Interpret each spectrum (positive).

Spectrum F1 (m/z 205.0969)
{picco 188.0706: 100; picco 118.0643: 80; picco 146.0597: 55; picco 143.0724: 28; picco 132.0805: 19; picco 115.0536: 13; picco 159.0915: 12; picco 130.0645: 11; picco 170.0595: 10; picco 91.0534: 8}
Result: Main product ions: 146.0597 C9H8NO+, 118.0643 C8H8N+. Neutral formula C11H12N2O2 ([M+H]+); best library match Tryptophan, SMILES NC(Cc1c[nH]c2ccccc12)C(=O)O. A positional isomer or stereoisomer could give the same spectrum. Belongs to Organoheterocyclic compounds > Indoles and derivatives. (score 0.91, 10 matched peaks). RT 1.1 min.

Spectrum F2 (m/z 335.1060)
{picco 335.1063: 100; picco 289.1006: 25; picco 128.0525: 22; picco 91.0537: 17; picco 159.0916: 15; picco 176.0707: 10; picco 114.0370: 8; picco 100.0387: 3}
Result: Fragments: 128.0525 C6H10NS+, 114.0370 C5H8NS+, 91.0537 C7H7+. Level 2: Penicillin G | C16H18N2O4S | [M+H]+ | CC1(C)SC2C(NC(=O)Cc3ccccc3)C(=O)N2C1C(=O)O Regioisomers cannot be ruled out by MS2. Compound class: Organic acids and derivatives / Carboxylic acids and derivatives. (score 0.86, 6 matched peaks). RT 3.4 min.

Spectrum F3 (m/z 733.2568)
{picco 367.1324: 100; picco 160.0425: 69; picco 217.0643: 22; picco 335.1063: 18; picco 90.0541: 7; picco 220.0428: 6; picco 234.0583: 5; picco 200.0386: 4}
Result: Assigned ions: 220.0428 C7H10NO7+, 217.0643 C4H13N2O8+, 160.0425 C6H10NO2S+, 90.0541 C3H8NO2+. Composition C34H45N4O10S2+; not identified further. Class: Carboxylic acids and derivatives. RT 6.5 min.

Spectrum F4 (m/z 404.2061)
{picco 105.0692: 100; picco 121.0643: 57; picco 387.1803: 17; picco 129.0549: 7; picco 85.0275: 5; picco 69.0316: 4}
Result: Assigned ions: 121.0643 C8H9O+, 105.0692 C8H9+, 85.0275 C4H5O2+. C22H30NO6+; most likely C22H26O6 as [M+NH4]+. No structure assigned. RT 9.0 min.
Structure candidates for C22H26O6 [M+NH4]+, most likely first: Cc1ccc(C2OC3COC(c4ccc(C)cc4)OC3C(C(O)CO)O2)cc1: 0.47; Cc1ccc(C2OCC(C(O)C(O)C3COC(c4ccc(C)cc4)O3)O2)cc1: 0.09; Cc1ccccc1C1OC2COC(c3ccccc3C)OC2C(C(O)CO)O1: 0.04; Cc1ccc(C2OCC(C3OC(c4ccc(C)cc4)OC3C(O)CO)O2)cc1: 0.03; none of these: 0.37

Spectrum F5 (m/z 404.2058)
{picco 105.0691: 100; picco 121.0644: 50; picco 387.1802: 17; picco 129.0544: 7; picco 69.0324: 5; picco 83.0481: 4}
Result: Fragments: 129.0544 C6H9O3+, 121.0644 C8H9O+, 105.0691 C8H9+, 69.0324 C4H5O+. C22H30NO6+; most likely C22H26O6 as [M+NH4]+. No structure assigned. RT 9.3 min.
Structure candidates for C22H26O6 [M+NH4]+, most likely first: Cc1ccc(C2OC3COC(c4ccc(C)cc4)OC3C(C(O)CO)O2)cc1: 0.47; Cc1ccc(C2OCC(C(O)C(O)C3COC(c4ccc(C)cc4)O3)O2)cc1: 0.09; Cc1ccccc1C1OC2COC(c3ccccc3C)OC2C(C(O)CO)O1: 0.04; Cc1ccc(C2OCC(C3OC(c4ccc(C)cc4)OC3C(O)CO)O2)cc1: 0.03; none of these: 0.37

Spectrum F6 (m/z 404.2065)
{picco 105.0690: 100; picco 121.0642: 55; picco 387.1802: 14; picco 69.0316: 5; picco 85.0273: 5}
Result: Peaks explained: 121.0642 C8H9O+, 105.0690 C8H9+, 85.0273 C4H5O2+. C22H30NO6+; most likely C22H26O6 as [M+NH4]+. No structure assigned. RT 9.3 min.
Structure candidates for C22H26O6 [M+NH4]+, most likely first: Cc1ccc(C2OC3COC(c4ccc(C)cc4)OC3C(C(O)CO)O2)cc1: 0.47; Cc1ccc(C2OCC(C(O)C(O)C3COC(c4ccc(C)cc4)O3)O2)cc1: 0.09; Cc1ccccc1C1OC2COC(c3ccccc3C)OC2C(C(O)CO)O1: 0.04; Cc1ccc(C2OCC(C3OC(c4ccc(C)cc4)OC3C(O)CO)O2)cc1: 0.03; none of these: 0.37

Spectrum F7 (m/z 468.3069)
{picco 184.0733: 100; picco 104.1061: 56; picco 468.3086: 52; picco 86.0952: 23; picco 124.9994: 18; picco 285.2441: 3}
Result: Peaks explained: 104.1061 C5H14NO+, 86.0952 C5H12N+. Lipid: LPC 14:0 (C22H46NO7P, [M+H]+). The spectrum gives chain length, not branching or attachment site. RT 10.6 min.

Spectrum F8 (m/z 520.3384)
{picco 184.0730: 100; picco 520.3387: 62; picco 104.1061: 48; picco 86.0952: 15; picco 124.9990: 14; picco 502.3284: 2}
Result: Assigned ions: 124.9990 C2H6O4P+, 104.1061 C5H14NO+, 86.0952 C5H12N+. [M+H]+ of LPC 18:2, C26H50NO7P (rule-based lipid annotation). RT 11.3 min.

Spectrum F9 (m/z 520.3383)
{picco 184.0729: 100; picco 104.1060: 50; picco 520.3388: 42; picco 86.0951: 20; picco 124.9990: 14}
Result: Fragment formulas: 124.9990 C2H6O4P+, 104.1060 C5H14NO+, 86.0951 C5H12N+. Fragments are those of a lysophosphatidylcholine. Mass fits LPC 18:2, C26H50NO7P, as [M+H]+. RT 11.4 min.

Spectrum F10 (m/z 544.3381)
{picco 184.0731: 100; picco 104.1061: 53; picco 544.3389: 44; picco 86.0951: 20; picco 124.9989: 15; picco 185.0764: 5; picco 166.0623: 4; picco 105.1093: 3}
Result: Peaks explained: 104.1061 C5H14NO+, 86.0951 C5H12N+. Fragments are those of a lysophosphatidylcholine. Mass fits LPC 20:4, C28H50NO7P, as [M+H]+. RT 11.4 min.

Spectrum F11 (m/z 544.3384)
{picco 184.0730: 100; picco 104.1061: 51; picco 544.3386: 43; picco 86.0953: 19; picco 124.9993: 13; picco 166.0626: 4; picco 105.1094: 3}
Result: Assigned ions: 104.1061 C5H14NO+, 86.0953 C5H12N+. Level 3: LPC 20:4 | C28H50NO7P | [M+H]+. Double-bond position and branching are not determined. RT 11.5 min.

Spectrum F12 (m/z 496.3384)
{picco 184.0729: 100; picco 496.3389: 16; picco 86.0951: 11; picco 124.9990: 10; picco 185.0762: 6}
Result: Main product ions: 124.9990 C2H6O4P+, 86.0951 C5H12N+. Composition C24H51NO7P+; not identified further. Class: Glycerophospholipids. RT 11.5 min.

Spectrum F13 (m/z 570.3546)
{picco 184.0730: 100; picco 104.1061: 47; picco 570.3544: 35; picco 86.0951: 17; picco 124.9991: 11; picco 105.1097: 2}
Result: Main product ions: 104.1061 C5H14NO+, 86.0951 C5H12N+. [M+H]+ of LPC 22:5, C30H52NO7P (rule-based lipid annotation). Double-bond position and branching are not determined. RT 11.7 min.

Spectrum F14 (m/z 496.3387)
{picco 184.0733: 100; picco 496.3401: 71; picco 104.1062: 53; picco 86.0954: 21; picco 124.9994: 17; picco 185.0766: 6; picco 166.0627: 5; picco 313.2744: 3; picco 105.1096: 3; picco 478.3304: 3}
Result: Peaks explained: 124.9994 C2H6O4P+, 104.1062 C5H14NO+, 86.0954 C5H12N+. Level 3: LPC 16:0 | C24H50NO7P | [M+H]+. RT 11.7 min.

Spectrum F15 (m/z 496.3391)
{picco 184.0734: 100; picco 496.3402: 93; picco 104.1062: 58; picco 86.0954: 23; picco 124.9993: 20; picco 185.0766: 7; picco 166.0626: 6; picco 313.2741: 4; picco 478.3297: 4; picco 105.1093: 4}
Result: Peaks explained: 104.1062 C5H14NO+, 86.0954 C5H12N+. lysophosphatidylcholine; LPC 16:0; C24H50NO7P; [M+H]+. RT 11.8 min.

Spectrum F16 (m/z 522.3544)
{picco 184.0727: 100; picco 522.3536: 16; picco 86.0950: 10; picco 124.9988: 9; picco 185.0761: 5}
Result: Main product ions: 124.9988 C2H6O4P+, 86.0950 C5H12N+. Composition C26H53NO7P+; not identified further. Class: Glycerophospholipids. RT 11.9 min.

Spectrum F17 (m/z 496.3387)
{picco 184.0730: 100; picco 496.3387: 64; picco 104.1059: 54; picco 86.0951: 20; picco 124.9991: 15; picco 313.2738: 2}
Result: Main product ions: 104.1059 C5H14NO+, 86.0951 C5H12N+. lysophosphatidylcholine; LPC 16:0; C24H50NO7P; [M+H]+. RT 12.0 min.

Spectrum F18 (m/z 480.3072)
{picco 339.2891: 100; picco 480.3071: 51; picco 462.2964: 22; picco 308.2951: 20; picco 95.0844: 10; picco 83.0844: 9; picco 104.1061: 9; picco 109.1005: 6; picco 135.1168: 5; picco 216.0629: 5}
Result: Assigned ions: 462.2964 C23H45NO6P+, 109.1005 C8H13+, 95.0844 C7H11+, 83.0844 C6H11+. Level 3: LPE 18:1 | C23H46NO7P | [M+H]+. The chain is known only by its carbons and double bonds. RT 12.0 min.

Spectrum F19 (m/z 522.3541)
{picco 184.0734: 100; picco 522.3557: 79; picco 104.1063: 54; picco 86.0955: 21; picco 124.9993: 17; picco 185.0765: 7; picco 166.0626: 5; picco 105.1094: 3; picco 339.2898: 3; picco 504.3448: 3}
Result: Assigned ions: 124.9993 C2H6O4P+, 104.1063 C5H14NO+, 86.0955 C5H12N+. [M+H]+ of LPC 18:1, C26H52NO7P (rule-based lipid annotation). RT 12.1 min.

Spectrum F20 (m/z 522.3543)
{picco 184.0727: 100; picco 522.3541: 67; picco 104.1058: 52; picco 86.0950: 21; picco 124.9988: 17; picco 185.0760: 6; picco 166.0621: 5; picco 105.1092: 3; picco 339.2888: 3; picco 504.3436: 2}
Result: Fragment formulas: 166.0621 C5H13NO3P+, 124.9988 C2H6O4P+, 104.1058 C5H14NO+, 86.0950 C5H12N+. Level 3: LPC 18:1 | C26H52NO7P | [M+H]+. Double-bond position and branching are not determined. RT 12.1 min.

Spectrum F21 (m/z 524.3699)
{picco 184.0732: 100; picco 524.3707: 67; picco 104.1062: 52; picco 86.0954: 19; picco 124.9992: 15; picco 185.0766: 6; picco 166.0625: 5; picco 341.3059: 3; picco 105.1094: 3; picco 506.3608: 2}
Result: [M+H]+ of LPC 18:0, C26H54NO7P (rule-based lipid annotation). Branching and the place of the chain on the backbone are not determined. RT 13.0 min.

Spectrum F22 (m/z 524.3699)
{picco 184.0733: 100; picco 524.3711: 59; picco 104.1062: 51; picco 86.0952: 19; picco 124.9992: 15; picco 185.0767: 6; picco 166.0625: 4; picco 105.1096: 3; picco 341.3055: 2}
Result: Main product ions: 166.0625 C5H13NO3P+, 124.9992 C2H6O4P+, 104.1062 C5H14NO+, 86.0952 C5H12N+. [M+H]+ of LPC 18:0, C26H54NO7P (rule-based lipid annotation). RT 13.1 min.

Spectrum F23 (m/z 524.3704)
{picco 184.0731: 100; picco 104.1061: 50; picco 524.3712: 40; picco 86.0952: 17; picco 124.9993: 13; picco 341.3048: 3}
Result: Fragment formulas: 124.9993 C2H6O4P+, 104.1061 C5H14NO+, 86.0952 C5H12N+. [M+H]+ of LPC 18:0, C26H54NO7P (rule-based lipid annotation). Branching and the place of the chain on the backbone are not determined. RT 13.3 min.

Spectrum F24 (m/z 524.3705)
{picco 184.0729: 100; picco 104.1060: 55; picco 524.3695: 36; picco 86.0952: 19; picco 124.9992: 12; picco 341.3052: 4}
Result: Main product ions: 124.9992 C2H6O4P+, 104.1060 C5H14NO+, 86.0952 C5H12N+. Fragments are those of a lysophosphatidylcholine. Mass fits LPC 18:0, C26H54NO7P, as [M+H]+. RT 13.3 min.

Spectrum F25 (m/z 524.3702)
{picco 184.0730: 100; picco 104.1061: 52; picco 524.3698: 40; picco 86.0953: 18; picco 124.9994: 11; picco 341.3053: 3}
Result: Fragments: 104.1061 C5H14NO+, 86.0953 C5H12N+. LPC 18:0, C26H54NO7P, [M+H]+; lysophosphatidylcholine by its class-specific fragments. Branching and the place of the chain on the backbone are not determined. RT 13.3 min.

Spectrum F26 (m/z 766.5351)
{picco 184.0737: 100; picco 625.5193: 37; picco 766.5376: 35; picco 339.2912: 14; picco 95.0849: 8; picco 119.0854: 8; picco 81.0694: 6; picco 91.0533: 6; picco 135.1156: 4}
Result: Fragments: 119.0854 C9H11+, 95.0849 C7H11+, 81.0694 C6H9+. Composition C43H77NO8P+; not identified further. Class: Glycerophospholipids. RT 21.5 min.

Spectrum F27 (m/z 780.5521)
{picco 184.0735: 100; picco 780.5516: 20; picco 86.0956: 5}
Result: C44H79NO8P+; most likely C44H78NO8P as [M+H]+. No structure assigned. Class: Glycerophospholipids. RT 21.7 min.

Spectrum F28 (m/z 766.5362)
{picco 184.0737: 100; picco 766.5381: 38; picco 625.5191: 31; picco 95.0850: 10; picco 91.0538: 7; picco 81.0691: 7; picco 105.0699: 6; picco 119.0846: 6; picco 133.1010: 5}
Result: Main product ions: 95.0850 C7H11+, 91.0538 C7H7+, 81.0691 C6H9+. Composition C43H77NO8P+; not identified further. Class: Glycerophospholipids. RT 21.7 min.

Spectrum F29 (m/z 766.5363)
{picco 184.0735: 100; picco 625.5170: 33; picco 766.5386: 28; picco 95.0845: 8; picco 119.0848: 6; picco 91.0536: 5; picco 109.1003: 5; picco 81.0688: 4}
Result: Assigned ions: 625.5170 C41H69O4+, 95.0845 C7H11+. Composition C43H77NO8P+; not identified further. Class: Glycerophospholipids. RT 22.0 min.

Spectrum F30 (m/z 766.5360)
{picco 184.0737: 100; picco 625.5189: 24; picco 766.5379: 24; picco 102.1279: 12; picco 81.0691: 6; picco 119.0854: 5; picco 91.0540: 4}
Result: Fragments: 102.1279 C6H16N+, 81.0691 C6H9+. Composition C43H77NO8P+; not identified further. Class: Glycerophospholipids. RT 22.3 min.

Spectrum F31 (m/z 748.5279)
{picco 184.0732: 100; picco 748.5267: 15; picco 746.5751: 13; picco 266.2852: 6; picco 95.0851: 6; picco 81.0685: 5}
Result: Peaks explained: 95.0851 C7H11+, 81.0685 C6H9+. Precursor ion composition C43H75NO7P+; no structure assigned. RT 22.3 min.

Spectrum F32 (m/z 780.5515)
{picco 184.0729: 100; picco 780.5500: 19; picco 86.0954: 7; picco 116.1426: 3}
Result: Composition C44H79NO8P+; not identified further. Class: Glycerophospholipids. RT 22.5 min.

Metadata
Species: Mus musculus
Instrument: impact II
Preparation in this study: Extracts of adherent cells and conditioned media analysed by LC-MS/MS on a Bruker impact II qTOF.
Material: cells
Treatment: unexposed control
Strain: RAW264.7
Time: 3 h post exposure
Study: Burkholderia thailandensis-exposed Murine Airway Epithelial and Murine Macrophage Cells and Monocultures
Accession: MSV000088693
